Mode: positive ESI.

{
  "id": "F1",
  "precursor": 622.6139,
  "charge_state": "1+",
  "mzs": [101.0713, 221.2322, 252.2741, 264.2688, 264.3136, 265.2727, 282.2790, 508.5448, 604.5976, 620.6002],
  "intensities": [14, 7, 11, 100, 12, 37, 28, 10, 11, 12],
  "label": ["", "", "", "C18H34N+", "", "", "C18H36NO+", "C34H70NO+", "", ""]
}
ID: Lipid: Cer 18:1;O2/22:0 (C40H79NO3, [M+H]+). Retention time: 12.6 min.

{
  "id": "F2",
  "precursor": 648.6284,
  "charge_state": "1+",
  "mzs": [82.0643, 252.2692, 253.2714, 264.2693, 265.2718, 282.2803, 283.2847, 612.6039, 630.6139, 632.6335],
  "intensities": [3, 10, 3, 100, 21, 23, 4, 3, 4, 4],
  "label": ["", "C17H34N+", "", "C18H34N+", "", "C18H36NO+", "", "", "", ""]
}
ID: Cer 18:1;O2/24:1, C42H81NO3, [M+H]+; ceramide by its class-specific fragments. Retention time: 11.4 min.

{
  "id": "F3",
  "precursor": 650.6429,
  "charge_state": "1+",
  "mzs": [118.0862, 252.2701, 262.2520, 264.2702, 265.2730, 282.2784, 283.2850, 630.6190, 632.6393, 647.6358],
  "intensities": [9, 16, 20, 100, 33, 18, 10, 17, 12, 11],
  "label": ["C5H12NO2+", "C17H34N+", "C18H32N+", "C18H34N+", "", "C18H36NO+", "", "", "", ""]
}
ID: Cer 18:1;O2/24:0, C42H83NO3, [M+H]+; ceramide by its class-specific fragments. Double-bond positions are not determined. Retention time: 12.6 min.

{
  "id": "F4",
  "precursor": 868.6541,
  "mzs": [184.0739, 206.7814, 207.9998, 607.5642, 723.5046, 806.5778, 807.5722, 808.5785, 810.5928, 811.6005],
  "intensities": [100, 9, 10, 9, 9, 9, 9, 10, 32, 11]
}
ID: Unassigned. Retention time: 13.2 min.

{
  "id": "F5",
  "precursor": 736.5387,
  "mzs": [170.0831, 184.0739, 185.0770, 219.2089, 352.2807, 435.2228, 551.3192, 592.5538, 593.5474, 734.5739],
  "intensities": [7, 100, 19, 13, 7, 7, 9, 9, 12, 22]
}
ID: No confident match or formula. Retention time: 12.1 min.

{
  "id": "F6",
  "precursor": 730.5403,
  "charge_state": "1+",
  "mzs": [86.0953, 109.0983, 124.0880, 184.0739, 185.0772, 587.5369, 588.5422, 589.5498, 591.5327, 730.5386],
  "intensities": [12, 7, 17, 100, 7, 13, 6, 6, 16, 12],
  "label": ["", "", "", "", "", "", "", "", "C38H71O4+", "precursor"]
}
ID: Fragments are those of a phosphatidylcholine. Mass fits PC 32:2, C40H76NO8P, as [M+H]+. Only the total of carbons and double bonds is known. Retention time: 12.3 min.

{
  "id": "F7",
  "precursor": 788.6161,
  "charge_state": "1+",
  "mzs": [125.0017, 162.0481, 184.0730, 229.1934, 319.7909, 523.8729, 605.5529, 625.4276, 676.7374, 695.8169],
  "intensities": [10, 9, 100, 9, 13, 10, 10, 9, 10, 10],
  "label": ["", "", "", "", "", "", "C39H73O4+", "", "", ""]
}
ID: Lipid: PC 36:1 (C44H86NO8P, [M+H]+). Retention time: 13.5 min.

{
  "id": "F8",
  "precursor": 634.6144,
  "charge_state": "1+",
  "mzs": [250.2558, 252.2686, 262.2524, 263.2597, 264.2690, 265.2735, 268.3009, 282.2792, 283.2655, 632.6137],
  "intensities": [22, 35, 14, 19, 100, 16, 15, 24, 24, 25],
  "label": ["", "C17H34N+", "C18H32N+", "", "C18H34N+", "", "C18H38N+", "C18H36NO+", "", ""]
}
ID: Head-group and chain ions give ceramide: Cer 18:1;O2/23:1, C41H79NO3, [M+H]+. Retention time: 11.1 min.

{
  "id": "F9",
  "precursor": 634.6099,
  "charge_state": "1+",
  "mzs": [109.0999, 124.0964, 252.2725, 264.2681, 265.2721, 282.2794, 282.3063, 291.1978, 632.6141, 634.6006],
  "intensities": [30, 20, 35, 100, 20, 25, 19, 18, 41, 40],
  "label": ["", "", "", "C18H34N+", "", "C18H36NO+", "", "", "", ""]
}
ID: Cer 18:1;O2/23:1, C41H79NO3, [M+H]+; ceramide by its class-specific fragments. Retention time: 10.8 min.

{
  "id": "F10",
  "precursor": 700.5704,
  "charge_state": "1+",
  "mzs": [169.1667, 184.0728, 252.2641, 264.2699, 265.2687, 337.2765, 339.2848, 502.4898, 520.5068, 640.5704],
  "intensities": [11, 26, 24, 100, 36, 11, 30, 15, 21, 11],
  "label": ["", "", "", "C18H34N+", "", "C24H35N+•", "", "", "", ""]
}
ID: Lipid: HexCer 18:1;O2/16:0 (C40H77NO8, [M+H]+). Retention time: 11.2 min.

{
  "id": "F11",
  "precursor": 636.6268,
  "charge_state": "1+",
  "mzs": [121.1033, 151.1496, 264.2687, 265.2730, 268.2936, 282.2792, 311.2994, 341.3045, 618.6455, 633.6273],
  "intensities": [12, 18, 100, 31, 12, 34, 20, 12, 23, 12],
  "label": ["", "", "C18H34N+", "", "", "C18H36NO+", "", "C21H41O3+", "", ""]
}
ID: Level 3: Cer 18:1;O2/23:0 | C41H81NO3 | [M+H]+. Retention time: 11.8 min.

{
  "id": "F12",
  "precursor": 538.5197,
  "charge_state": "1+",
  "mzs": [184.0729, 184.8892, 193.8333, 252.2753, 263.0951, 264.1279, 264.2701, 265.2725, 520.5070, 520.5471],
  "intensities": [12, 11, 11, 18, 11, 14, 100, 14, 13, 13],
  "label": ["", "", "", "", "", "", "C18H34N+", "", "C34H66NO2+", ""]
}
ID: [M+H]+ of Cer 18:1;O2/16:0, C34H67NO3 (rule-based lipid annotation). Retention time: 13.3 min.

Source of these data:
Organism listed for the study: Homo sapiens
Acquired on: maXis
Sample: food sample: FF13; material: fermented food
Project: CF Sputum vs. Food
Keywords: sputum
